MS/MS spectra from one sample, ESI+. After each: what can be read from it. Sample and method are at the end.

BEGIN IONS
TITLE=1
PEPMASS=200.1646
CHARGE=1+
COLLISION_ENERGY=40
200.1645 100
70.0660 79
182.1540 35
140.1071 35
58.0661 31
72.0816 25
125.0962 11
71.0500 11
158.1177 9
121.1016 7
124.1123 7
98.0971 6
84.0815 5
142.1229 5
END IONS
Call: Composition C11H22NO2+; not identified further. RT = 0.9 min.
Assigned peaks: m/z 58.0661 C3H8N+; m/z 70.0660 C4H8N+; m/z 71.0500 C4H7O+; m/z 72.0816 C4H10N+; m/z 84.0815 C5H10N+; m/z 98.0971 C6H12N+; m/z 121.1016 C9H13+ (C2H9NO2 lost); m/z 124.1123 C8H14N+ (C3H8O2 lost); m/z 125.0962 C8H13O+ (C3H9NO lost); m/z 140.1071 C8H14NO+ (C3H8O lost); m/z 142.1229 C8H16NO+ (C3H6O lost); m/z 158.1177 C8H16NO2+ (C3H6 lost); m/z 182.1540 C11H20NO+ (H2O lost); m/z 200.1645 C11H22NO2+ (precursor)

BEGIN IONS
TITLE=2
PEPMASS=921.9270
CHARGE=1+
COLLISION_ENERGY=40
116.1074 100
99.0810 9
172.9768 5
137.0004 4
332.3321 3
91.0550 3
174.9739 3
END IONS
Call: No confident match or formula. RT = 0.9 min

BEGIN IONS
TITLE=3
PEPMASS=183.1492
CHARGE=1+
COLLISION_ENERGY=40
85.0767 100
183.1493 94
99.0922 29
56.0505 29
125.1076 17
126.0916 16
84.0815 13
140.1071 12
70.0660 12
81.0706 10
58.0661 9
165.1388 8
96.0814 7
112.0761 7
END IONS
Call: Composition C10H19N2O+; not identified further. RT = 0.9 min.
Assigned peaks: m/z 56.0505 C3H6N+; m/z 58.0661 C3H8N+; m/z 70.0660 C4H8N+; m/z 81.0706 C6H9+; m/z 84.0815 C5H10N+ (C5H9NO lost); m/z 85.0767 C4H9N2+ (C6H10O lost); m/z 96.0814 C6H10N+ (C4H9NO lost); m/z 99.0922 C5H11N2+ (C5H8O lost); m/z 112.0761 C6H10NO+ (C4H9N lost); m/z 125.1076 C7H13N2+ (C3H6O lost); m/z 126.0916 C7H12NO+ (C3H7N lost); m/z 140.1071 C8H14NO+ (C2H5N lost); m/z 165.1388 C10H17N2+ (H2O lost); m/z 183.1493 C10H19N2O+ (precursor)

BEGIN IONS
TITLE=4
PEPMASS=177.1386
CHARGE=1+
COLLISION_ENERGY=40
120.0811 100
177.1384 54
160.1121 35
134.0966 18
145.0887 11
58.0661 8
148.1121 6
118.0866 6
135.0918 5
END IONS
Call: Composition C11H17N2+; not identified further. RT = 0.9 min.
Assigned peaks: m/z 58.0661 C3H8N+; m/z 120.0811 C8H10N+ (C3H7N lost); m/z 145.0887 C10H11N+•; m/z 148.1121 C10H14N+ (CH3N lost); m/z 160.1121 C11H14N+ (NH3 lost); m/z 177.1384 C11H17N2+ (precursor)

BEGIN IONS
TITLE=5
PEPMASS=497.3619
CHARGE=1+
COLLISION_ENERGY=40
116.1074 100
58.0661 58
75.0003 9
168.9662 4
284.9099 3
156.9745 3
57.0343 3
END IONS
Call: No confident match or formula. RT = 0.8 min

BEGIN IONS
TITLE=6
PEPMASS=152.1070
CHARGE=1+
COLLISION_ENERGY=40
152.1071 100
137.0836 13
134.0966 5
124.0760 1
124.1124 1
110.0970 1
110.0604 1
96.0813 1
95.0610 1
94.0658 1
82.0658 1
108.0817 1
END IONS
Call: C9H14NO+; most likely C9H13NO as [M+H]+. No structure assigned. RT = 0.9 min.
Assigned peaks: m/z 82.0658 C5H8N+ (C4H6O lost); m/z 94.0658 C6H8N+ (C3H6O lost); m/z 96.0813 C6H10N+ (C3H4O lost); m/z 108.0817 C7H10N+ (C2H4O lost); m/z 110.0604 C6H8NO+ (C3H6 lost); m/z 110.0970 C7H12N+ (C2H2O lost); m/z 124.0760 C7H10NO+ (C2H4 lost); m/z 124.1124 C8H14N+ (CO lost); m/z 137.0836 C8H11NO+•; m/z 152.1071 C9H14NO+ (precursor)

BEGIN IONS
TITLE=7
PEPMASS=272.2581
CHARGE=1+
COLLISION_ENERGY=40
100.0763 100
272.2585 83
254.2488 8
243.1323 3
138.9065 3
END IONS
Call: Composition C16H34NO2+; not identified further. RT = 0.8 min.
Chance of each structure for C16H33NO2 [M+H]+: 5-(undecylamino)pentanoic acid, CCCCCCCCCCCNCCCCC(=O)O, p=10%; not listed, p=90%
Assigned peaks: m/z 100.0763 C5H10NO+; m/z 254.2488 C16H32NO+ (H2O lost); m/z 272.2585 C16H34NO2+ (precursor)

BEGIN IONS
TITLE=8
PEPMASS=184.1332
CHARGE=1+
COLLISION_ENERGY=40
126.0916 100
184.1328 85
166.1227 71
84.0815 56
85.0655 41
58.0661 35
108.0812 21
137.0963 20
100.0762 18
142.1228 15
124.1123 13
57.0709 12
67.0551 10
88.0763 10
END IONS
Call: Composition C10H18NO2+; not identified further. RT = 1.0 min.
Assigned peaks: m/z 57.0709 C4H9+; m/z 58.0661 C3H8N+; m/z 67.0551 C5H7+; m/z 84.0815 C5H10N+; m/z 85.0655 C5H9O+ (C5H9NO lost); m/z 88.0763 C4H10NO+ (C6H8O lost); m/z 100.0762 C5H10NO+ (C5H8O lost); m/z 108.0812 C7H10N+ (C3H8O2 lost); m/z 124.1123 C8H14N+ (C2H4O2 lost); m/z 126.0916 C7H12NO+ (C3H6O lost); m/z 137.0963 C9H13O+ (CH5NO lost); m/z 142.1228 C8H16NO+ (C2H2O lost); m/z 166.1227 C10H16NO+ (H2O lost); m/z 184.1328 C10H18NO2+ (precursor)

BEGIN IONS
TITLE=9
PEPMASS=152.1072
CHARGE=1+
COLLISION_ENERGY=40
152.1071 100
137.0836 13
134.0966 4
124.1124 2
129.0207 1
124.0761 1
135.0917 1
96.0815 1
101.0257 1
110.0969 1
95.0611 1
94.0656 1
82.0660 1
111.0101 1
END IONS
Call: C9H14NO+; most likely C9H13NO as [M+H]+. No structure assigned. RT = 0.7 min.
Assigned peaks: m/z 82.0660 C5H8N+ (C4H6O lost); m/z 94.0656 C6H8N+ (C3H6O lost); m/z 96.0815 C6H10N+ (C3H4O lost); m/z 110.0969 C7H12N+ (C2H2O lost); m/z 124.0761 C7H10NO+ (C2H4 lost); m/z 124.1124 C8H14N+ (CO lost); m/z 137.0836 C8H11NO+•; m/z 152.1071 C9H14NO+ (precursor)

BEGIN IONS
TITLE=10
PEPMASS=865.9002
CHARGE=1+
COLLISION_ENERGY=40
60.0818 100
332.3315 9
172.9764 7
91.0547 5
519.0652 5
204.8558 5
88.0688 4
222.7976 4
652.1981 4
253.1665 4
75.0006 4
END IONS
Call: No confident match or formula. RT = 0.9 min

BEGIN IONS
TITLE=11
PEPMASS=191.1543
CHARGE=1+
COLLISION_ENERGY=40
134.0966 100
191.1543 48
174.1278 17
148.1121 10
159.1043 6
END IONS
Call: Composition C12H19N2+; not identified further. RT = 0.9 min.
Assigned peaks: m/z 148.1121 C10H14N+ (C2H5N lost); m/z 174.1278 C12H16N+ (NH3 lost); m/z 191.1543 C12H19N2+ (precursor)

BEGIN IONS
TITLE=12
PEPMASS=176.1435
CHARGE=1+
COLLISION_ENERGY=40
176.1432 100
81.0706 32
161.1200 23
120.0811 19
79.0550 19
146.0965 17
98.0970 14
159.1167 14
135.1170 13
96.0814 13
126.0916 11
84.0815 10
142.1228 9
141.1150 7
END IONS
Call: Composition C12H18N+; not identified further. RT = 0.8 min.
Assigned peaks: m/z 79.0550 C6H7+ (C6H11N lost); m/z 81.0706 C6H9+ (C6H9N lost); m/z 84.0815 C5H10N+ (C7H8 lost); m/z 96.0814 C6H10N+ (C6H8 lost); m/z 98.0970 C6H12N+ (C6H6 lost); m/z 120.0811 C8H10N+ (C4H8 lost); m/z 135.1170 C10H15+ (C2H3N lost); m/z 146.0965 C10H12N+ (C2H6 lost); m/z 159.1167 C12H15+ (NH3 lost); m/z 161.1200 C11H15N+•; m/z 176.1432 C12H18N+ (precursor)

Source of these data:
Source: Mus musculus
Acquired on: Thermo Q Exactive Plus Orbitrap
Method: positive ion mode, reversed phase C18
Genotype: Fgf21 floxed control (wild type)
Material: heart
Time: 8 weeks post-surgery
Treatment: sham surgery (control)
Sample: surgery: Sham
Title: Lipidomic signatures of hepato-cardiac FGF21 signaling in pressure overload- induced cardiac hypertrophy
